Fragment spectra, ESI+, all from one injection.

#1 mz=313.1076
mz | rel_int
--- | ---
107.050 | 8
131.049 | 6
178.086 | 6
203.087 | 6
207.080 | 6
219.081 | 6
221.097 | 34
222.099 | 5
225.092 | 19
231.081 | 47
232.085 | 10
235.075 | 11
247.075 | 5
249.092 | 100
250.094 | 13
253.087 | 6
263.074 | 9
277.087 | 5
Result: Likely formula C18H16O5 ([M+H]+, ion C18H17O5+). Observed at 3.7 min.
Fragment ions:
  277.087 C18H13O3+ loss of 2 H2O
  253.087 C16H13O3+ loss of C2H4O2
  249.092 C17H13O2+ loss of CH2O2 + H2O
  231.081 C17H11O+ loss of CH6O4
  225.092 C15H13O2+ loss of C3H4O3
  221.097 C16H13O+ loss of C2H4O4
  219.081 C16H11O+ loss of C2H6O4
  203.087 C16H11+
  107.050 C7H7O+

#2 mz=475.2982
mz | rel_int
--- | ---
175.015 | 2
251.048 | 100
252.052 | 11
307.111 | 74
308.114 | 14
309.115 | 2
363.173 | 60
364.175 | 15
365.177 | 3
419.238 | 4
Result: Likely formula C28H43O4P ([M+H]+, ion C28H44O4P+). Observed at 8.0 min.
Fragment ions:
  363.173 C20H28O4P+
  307.111 C16H20O4P+
  251.048 C12H12O4P+
Ranked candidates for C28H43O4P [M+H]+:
  bis(2,4-ditert-butylphenyl) hydrogen phosphate, CC(C)(C)c1ccc(OP(=O)(O)Oc2ccc(C(C)(C)C)cc2C(C)(C)C)c(C(C)(C)C)c1 0.30
  bis(2,6-ditert-butylphenyl) hydrogen phosphate, CC(C)(C)c1cccc(C(C)(C)C)c1OP(=O)(O)Oc1c(C(C)(C)C)cccc1C(C)(C)C 0.07
  CC(C)(C)CC(C)(C)c1ccc(OP(=O)(O)Oc2ccc(C(C)(C)CC(C)(C)C)cc2)cc1 0.04
  bis(3,5-ditert-butylphenyl) hydrogen phosphate, CC(C)(C)c1cc(OP(=O)(O)Oc2cc(C(C)(C)C)cc(C(C)(C)C)c2)cc(C(C)(C)C)c1 0.03
  other 0.56

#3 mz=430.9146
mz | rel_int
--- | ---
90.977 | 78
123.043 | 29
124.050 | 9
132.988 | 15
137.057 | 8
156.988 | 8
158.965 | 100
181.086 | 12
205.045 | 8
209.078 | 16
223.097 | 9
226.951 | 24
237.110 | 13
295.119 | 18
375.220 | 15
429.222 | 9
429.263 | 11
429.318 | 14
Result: No annotation. Observed at 11.8 min.

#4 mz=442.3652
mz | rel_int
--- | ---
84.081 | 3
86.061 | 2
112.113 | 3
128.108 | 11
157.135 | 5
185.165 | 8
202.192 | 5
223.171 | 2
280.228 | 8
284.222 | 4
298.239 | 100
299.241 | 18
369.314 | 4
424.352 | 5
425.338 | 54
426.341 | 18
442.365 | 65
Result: Likely formula C24H47N3O4 ([M+H]+, ion C24H48N3O4+). Class: Fatty Acyls. Observed at 4.5 min.
Fragment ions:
  442.365 precursor
  425.338 C24H45N2O4+ loss of NH3
  298.239 C17H32NO3+
  284.222 C16H30NO3+
  280.228 C17H30NO2+
  202.192 C10H24N3O+
  185.165 C10H21N2O+
  157.135 C8H17N2O+
  128.108 C7H14NO+

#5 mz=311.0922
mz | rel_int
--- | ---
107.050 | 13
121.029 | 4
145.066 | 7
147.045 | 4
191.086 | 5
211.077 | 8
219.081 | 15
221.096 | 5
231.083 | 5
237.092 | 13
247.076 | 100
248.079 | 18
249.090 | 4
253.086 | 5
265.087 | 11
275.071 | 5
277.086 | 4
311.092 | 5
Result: Likely formula C18H14O5 ([M+H]+, ion C18H15O5+). Observed at 3.5 min.
Fragment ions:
  311.092 precursor
  275.071 C18H11O3+ loss of 2 H2O
  265.087 C17H13O3+ loss of CH2O2
  253.086 C16H13O3+ loss of C2H2O2
  247.076 C17H11O2+ loss of CH2O2 + H2O
  237.092 C16H13O2+ loss of C2H2O3
  231.083 C17H11O+ loss of CH4O4
  219.081 C16H11O+ loss of C2H4O4
  211.077 C14H11O2+
  191.086 C15H11+
  145.066 C10H9O+
  121.029 C7H5O2+
  107.050 C7H7O+

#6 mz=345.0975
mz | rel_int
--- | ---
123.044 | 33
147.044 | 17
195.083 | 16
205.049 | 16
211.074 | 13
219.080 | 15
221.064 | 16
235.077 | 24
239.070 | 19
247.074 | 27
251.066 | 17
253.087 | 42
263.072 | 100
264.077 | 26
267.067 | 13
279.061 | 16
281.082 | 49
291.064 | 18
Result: The ion is C18H17O7+. This ion alone may not settle the call. Observed at 2.9 min.
Fragment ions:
  281.082 C17H13O4+ loss of CH2O2 + H2O
  267.067 C16H11O4+ loss of C2H6O3
  263.072 C17H11O3+ loss of CH6O4
  253.087 C16H13O3+ loss of C2H4O4
  235.077 C16H11O2+
  195.083 C14H11O+
  123.044 C7H7O2+

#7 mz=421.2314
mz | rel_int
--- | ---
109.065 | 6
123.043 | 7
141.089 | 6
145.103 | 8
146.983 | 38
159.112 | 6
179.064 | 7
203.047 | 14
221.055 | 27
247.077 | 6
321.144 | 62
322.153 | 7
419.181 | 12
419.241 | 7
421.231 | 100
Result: Tentative: Tri(butoxyethyl)phosphate (C18H39O7P, [M+Na]+), CCCCOCCOP(=O)(OCCOCCCC)OCCOCCCC, or a close isomer. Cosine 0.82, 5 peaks. Observed at 6.7 min.
Fragment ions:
  421.231 precursor
  321.144 C12H27NaO6P+
  221.055 C6H15NaO5P+
  146.983 C2H5NaO4P+
  141.089 C6H14NaO2+

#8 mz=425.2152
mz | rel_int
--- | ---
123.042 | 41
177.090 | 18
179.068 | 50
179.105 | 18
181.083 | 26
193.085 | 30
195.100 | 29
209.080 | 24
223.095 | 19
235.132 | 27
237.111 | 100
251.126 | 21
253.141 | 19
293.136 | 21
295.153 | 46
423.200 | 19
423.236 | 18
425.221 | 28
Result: Likely formula C20H34O8 ([M+Na]+, ion C20H34NaO8+). Observed at 12.1 min.
Fragment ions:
  425.221 precursor
  295.153 C14H24NaO5+
  251.126 C12H20NaO4+
  237.111 C11H18NaO4+
  235.132 C12H20NaO3+
  223.095 C10H16NaO4+
  209.080 C9H14NaO4+
  195.100 C9H16NaO3+
  193.085 C9H14NaO3+
  179.105 C9H16NaO2+
  179.068 C8H12NaO3+
  177.090 C9H14NaO2+
  123.042 C5H8NaO2+

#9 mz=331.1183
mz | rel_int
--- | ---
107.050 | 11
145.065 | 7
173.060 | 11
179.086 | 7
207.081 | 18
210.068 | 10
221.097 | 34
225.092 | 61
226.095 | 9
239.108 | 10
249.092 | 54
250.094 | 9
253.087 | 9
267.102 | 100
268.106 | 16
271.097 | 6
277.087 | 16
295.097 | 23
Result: Likely formula C18H18O6 ([M+H]+, ion C18H19O6+). Observed at 3.7 min.
Fragment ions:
  295.097 C18H15O4+ loss of 2 H2O
  277.087 C18H13O3+ loss of 3 H2O
  271.097 C16H15O4+ loss of C2H4O2
  267.102 C17H15O3+ loss of CH2O2 + H2O
  253.087 C16H13O3+ loss of C2H6O3
  249.092 C17H13O2+ loss of CH6O4
  239.108 C16H15O2+ loss of C2H4O4
  225.092 C15H13O2+
  221.097 C16H13O+
  207.081 C15H11O+
  179.086 C14H11+
  173.060 C11H9O2+
  145.065 C10H9O+
  107.050 C7H7O+

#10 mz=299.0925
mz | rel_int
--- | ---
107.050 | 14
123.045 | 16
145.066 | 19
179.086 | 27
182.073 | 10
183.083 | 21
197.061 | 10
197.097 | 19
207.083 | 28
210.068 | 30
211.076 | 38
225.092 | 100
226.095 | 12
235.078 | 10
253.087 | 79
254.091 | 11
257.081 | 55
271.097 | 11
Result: The ion is C17H15O5+. Observed at 3.6 min.
Fragment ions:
  271.097 C16H15O4+ loss of CO
  253.087 C16H13O3+ loss of CH2O2
  225.092 C15H13O2+ loss of C2H2O3
  211.076 C14H11O2+ loss of C3H4O3
  207.083 C15H11O+ loss of C2H4O4
  197.097 C14H13O+
  197.061 C13H9O2+
  179.086 C14H11+
  145.066 C10H9O+
  123.045 C7H7O2+
  107.050 C7H7O+

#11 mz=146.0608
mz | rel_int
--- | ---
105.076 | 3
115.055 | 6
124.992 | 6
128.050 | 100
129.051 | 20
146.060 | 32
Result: The ion is C9H8NO+. Observed at 3.0 min.
Fragment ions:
  146.060 precursor
  128.050 C9H6N+ loss of H2O

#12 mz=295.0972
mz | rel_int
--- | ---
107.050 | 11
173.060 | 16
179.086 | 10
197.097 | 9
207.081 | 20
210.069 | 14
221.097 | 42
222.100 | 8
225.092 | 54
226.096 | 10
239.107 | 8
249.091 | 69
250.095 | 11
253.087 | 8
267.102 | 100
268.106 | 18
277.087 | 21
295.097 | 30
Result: The ion is C18H15O4+. Observed at 3.7 min.
Fragment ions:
  295.097 precursor
  277.087 C18H13O3+ loss of H2O
  267.102 C17H15O3+ loss of CO
  253.087 C16H13O3+ loss of C2H2O
  249.091 C17H13O2+ loss of CH2O2
  239.107 C16H15O2+ loss of C2O2
  225.092 C15H13O2+ loss of C3H2O2
  221.097 C16H13O+ loss of C2H2O3
  210.069 C14H10O2+•
  207.081 C15H11O+ loss of C3H4O3
  197.097 C14H13O+ loss of C4H2O3
  179.086 C14H11+
  173.060 C11H9O2+
  107.050 C7H7O+

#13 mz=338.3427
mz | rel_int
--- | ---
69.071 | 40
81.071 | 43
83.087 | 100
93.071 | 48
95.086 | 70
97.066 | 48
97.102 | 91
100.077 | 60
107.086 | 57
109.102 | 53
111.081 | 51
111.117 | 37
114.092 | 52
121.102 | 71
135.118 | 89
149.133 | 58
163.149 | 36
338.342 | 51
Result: The ion is C22H44NO+. Class: Fatty Acyls. Observed at 9.2 min.
Fragment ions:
  338.342 precursor
  163.149 C12H19+
  149.133 C11H17+
  135.118 C10H15+
  121.102 C9H13+
  114.092 C6H12NO+
  111.117 C8H15+
  111.081 C7H11O+
  109.102 C8H13+
  107.086 C8H11+
  100.077 C5H10NO+
  97.102 C7H13+
  97.066 C6H9O+
  95.086 C7H11+
  93.071 C7H9+
  83.087 C6H11+
  81.071 C6H9+
  69.071 C5H9+

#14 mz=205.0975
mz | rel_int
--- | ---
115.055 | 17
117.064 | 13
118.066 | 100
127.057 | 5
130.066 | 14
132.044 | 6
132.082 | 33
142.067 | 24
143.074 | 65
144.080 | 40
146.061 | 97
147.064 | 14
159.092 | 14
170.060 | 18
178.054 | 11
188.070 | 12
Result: C11H12N2O2, seen as [M+H]+. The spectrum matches Tryptophan, c1cccc2c(CC(N)C(=O)O)c[nH]c12 (MSI level 2). (Organoheterocyclic compounds > Indoles and derivatives). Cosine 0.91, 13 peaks. Observed at 1.1 min.
Fragment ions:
  170.060 C11H8NO+ loss of H2O + NH3
  159.092 C10H11N2+ tryptophan immonium
  146.061 C9H8NO+ loss of C2H5NO
  143.074 C10H9N+•
  142.067 C10H8N+ loss of CH5NO2
  132.082 C9H10N+ loss of C2H3NO2
  130.066 C9H8N+ indolylmethyl (quinolinium)
  118.066 C8H8N+ loss of C3H5NO2
  115.055 C9H7+ loss of C2H6N2O2

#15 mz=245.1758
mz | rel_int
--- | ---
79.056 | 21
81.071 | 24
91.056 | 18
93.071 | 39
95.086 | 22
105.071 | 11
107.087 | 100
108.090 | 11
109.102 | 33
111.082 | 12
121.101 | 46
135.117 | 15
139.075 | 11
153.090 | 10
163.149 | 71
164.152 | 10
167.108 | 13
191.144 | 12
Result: The ion is C13H25O4+. Class: Prenol lipids. Observed at 3.4 min.
Fragment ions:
  191.144 C13H19O+ loss of 3 H2O
  167.108 C10H15O2+ loss of C3H10O2
  163.149 C12H19+ loss of CH6O4
  135.117 C10H15+
  121.101 C9H13+
  109.102 C8H13+
  107.087 C8H11+
  105.071 C8H9+
  95.086 C7H11+
  93.071 C7H9+
  81.071 C6H9+

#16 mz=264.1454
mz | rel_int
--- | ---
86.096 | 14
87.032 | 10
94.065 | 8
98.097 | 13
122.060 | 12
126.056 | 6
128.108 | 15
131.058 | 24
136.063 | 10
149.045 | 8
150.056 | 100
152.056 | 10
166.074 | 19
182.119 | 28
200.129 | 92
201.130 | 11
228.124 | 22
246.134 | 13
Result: Likely formula C11H21NO6 ([M+H]+, ion C11H22NO6+). Observed at 0.4 min.
Fragment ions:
  246.134 C11H20NO5+ loss of H2O
  228.124 C11H18NO4+ loss of 2 H2O
  200.129 C10H18NO3+ loss of CH2O2 + H2O
  182.119 C10H16NO2+ loss of CH6O4
  152.056 C4H10NO5+
  150.056 C8H8NO2+
  149.045 C5H9O5+
  128.108 C7H14NO+
  126.056 C6H8NO2+
  122.060 C7H8NO+
  98.097 C6H12N+
  94.065 C6H8N+
Ranked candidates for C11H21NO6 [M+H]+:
  CC(C)CC(NCC(=O)C(O)C(O)CO)C(=O)O 0.12
  CC(C)CC(NCC1(O)OCC(O)C1O)C(=O)O (in silico) 0.11
  other 0.77

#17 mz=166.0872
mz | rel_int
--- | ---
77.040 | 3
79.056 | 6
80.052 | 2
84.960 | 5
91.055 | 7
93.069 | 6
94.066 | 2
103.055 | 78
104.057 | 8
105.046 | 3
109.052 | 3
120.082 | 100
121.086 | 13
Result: Putatively Phenylalanine (C9H11NO2, [M+H]+): NC(Cc1ccccc1)C(=O)O Regioisomers cannot be ruled out by MS2. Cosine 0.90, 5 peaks. Observed at 0.5 min.
Fragment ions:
  120.082 C8H10N+ phenylalanine immonium
  103.055 C8H7+ loss of CH5NO2
  91.055 C7H7+ benzyl/tropylium

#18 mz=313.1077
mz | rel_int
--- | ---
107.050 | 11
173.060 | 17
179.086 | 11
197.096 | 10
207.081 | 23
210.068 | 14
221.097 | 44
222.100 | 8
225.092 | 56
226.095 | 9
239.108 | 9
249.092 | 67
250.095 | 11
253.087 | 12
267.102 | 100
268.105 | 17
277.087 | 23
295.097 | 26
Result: The ion is C18H17O5+. Observed at 3.7 min.
Fragment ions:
  295.097 C18H15O4+ loss of H2O
  277.087 C18H13O3+ loss of 2 H2O
  267.102 C17H15O3+ loss of CH2O2
  253.087 C16H13O3+ loss of C2H4O2
  249.092 C17H13O2+ loss of CH2O2 + H2O
  239.108 C16H15O2+ loss of C2H2O3
  225.092 C15H13O2+ loss of C3H4O3
  221.097 C16H13O+ loss of C2H4O4
  210.068 C14H10O2+•
  207.081 C15H11O+
  197.096 C14H13O+
  179.086 C14H11+
  173.060 C11H9O2+
  107.050 C7H7O+

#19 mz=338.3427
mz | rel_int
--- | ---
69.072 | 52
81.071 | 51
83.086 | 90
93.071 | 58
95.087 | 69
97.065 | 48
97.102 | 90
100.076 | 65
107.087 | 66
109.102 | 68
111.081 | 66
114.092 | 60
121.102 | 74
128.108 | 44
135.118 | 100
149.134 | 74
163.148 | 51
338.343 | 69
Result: The ion is C22H44NO+. Observed at 9.1 min.
Fragment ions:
  338.343 precursor
  149.134 C11H17+
  135.118 C10H15+
  128.108 C7H14NO+
  121.102 C9H13+
  114.092 C6H12NO+
  111.081 C7H11O+
  109.102 C8H13+
  107.087 C8H11+
  100.076 C5H10NO+
  97.102 C7H13+
  97.065 C6H9O+
  95.087 C7H11+
  93.071 C7H9+
  83.086 C6H11+
  81.071 C6H9+

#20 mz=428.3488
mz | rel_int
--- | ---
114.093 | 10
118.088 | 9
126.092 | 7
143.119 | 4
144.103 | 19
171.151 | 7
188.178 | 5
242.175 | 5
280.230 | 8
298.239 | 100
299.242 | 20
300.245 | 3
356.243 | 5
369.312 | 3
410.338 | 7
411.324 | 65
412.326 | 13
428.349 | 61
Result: Ion formula probably C23H46N3O4+. Observed at 4.3 min.
Fragment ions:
  428.349 precursor
  411.324 C23H43N2O4+ loss of NH3
  298.239 C17H32NO3+
  280.230 C17H30NO2+
  188.178 C9H22N3O+
  171.151 C9H19N2O+
  144.103 C7H14NO2+
  126.092 C7H12NO+
  118.088 C5H12NO2+
  114.093 C6H12NO+
Ranked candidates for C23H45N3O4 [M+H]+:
  CC(=O)NCCCCNCCCNC(=O)CCCCCCCCCCCCC(=O)O (in silico) 0.18
  other 0.82

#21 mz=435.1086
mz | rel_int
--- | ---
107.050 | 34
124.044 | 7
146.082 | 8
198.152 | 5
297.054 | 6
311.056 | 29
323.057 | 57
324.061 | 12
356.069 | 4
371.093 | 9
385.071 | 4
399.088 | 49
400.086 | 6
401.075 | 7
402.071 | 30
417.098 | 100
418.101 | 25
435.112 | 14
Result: Likely formula C24H18O8 ([M+H]+, ion C24H19O8+). Observed at 4.1 min.
Fragment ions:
  435.112 precursor
  417.098 C24H17O7+ loss of H2O
  399.088 C24H15O6+ loss of 2 H2O
  385.071 C23H13O6+ loss of CH6O2
  371.093 C23H15O5+ loss of CH2O2 + H2O
  323.057 C18H11O6+
  311.056 C17H11O6+
  107.050 C7H7O+

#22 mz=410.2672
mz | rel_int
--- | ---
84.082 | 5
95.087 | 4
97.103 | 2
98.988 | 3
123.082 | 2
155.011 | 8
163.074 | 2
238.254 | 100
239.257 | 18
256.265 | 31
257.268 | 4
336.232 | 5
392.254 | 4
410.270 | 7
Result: [M+H]+ of LPE O-14:1, C19H40NO6P. Observed at 6.0 min.
Fragment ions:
  410.270 precursor
  336.232 C16H35NO4P+ loss of C3H6O2
  256.265 C16H34NO+
  238.254 C16H32N+
  155.011 C3H8O5P+
  84.082 C5H10N+

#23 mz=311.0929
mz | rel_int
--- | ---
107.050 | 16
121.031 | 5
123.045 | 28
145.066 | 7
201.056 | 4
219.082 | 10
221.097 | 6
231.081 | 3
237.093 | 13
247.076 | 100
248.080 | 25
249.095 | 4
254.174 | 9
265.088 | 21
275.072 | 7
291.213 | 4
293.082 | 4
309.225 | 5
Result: Likely formula C18H14O5 ([M+H]+, ion C18H15O5+). Observed at 3.5 min.
Fragment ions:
  275.072 C18H11O3+ loss of 2 H2O
  265.088 C17H13O3+ loss of CH2O2
  247.076 C17H11O2+ loss of CH2O2 + H2O
  237.093 C16H13O2+ loss of C2H2O3
  221.097 C16H13O+ loss of C2H2O4
  219.082 C16H11O+ loss of C2H4O4
  145.066 C10H9O+
  123.045 C7H7O2+
  107.050 C7H7O+

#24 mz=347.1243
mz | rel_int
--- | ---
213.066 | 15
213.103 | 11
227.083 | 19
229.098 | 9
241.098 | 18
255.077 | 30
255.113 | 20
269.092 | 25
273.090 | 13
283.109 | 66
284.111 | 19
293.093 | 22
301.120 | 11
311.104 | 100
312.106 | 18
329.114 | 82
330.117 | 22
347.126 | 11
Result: Likely formula C17H18N2O6 ([M+H]+, ion C17H19N2O6+). Observed at 3.5 min.
Fragment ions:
  347.126 precursor
  329.114 C17H17N2O5+ loss of H2O
  311.104 C17H15N2O4+ loss of 2 H2O
  301.120 C16H17N2O4+ loss of CH2O2
  293.093 C17H13N2O3+ loss of 3 H2O
  283.109 C16H15N2O3+ loss of CH2O2 + H2O
  273.090 C14H13N2O4+ loss of C3H6O2
  269.092 C12H15NO6+•
  255.077 C14H11N2O3+ loss of C3H8O3
  241.098 C14H13N2O2+
  229.098 C13H13N2O2+
  227.083 C13H11N2O2+
  213.103 C13H13N2O+
  213.066 C12H9N2O2+
Ranked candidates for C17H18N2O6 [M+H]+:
  O=Cc1cc(CCC(=O)O)c(Cc2[nH]c(C=O)cc2CCC(=O)O)[nH]1 0.20
  other 0.80

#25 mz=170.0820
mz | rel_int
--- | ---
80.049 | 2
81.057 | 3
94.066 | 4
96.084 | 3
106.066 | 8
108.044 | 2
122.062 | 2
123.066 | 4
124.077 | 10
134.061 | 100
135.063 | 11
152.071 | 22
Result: [M+H]+ of pyridoxine (C8H11NO3); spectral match. Cc1ncc(CO)c(CO)c1O. Compound class: Organoheterocyclic compounds > Pyridines and derivatives. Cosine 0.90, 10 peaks. Observed at 0.3 min.
Fragment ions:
  152.071 C8H10NO2+ loss of H2O
  134.061 C8H8NO+ loss of 2 H2O
  124.077 C7H10NO+ loss of CH2O2
  106.066 C7H8N+ loss of CH2O2 + H2O
  94.066 C6H8N+ loss of C2H4O3
  80.049 C5H6N+ loss of C3H6O3

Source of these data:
Species: Ceratotherium simum simum
Mass spectrometer: maXis
Preparation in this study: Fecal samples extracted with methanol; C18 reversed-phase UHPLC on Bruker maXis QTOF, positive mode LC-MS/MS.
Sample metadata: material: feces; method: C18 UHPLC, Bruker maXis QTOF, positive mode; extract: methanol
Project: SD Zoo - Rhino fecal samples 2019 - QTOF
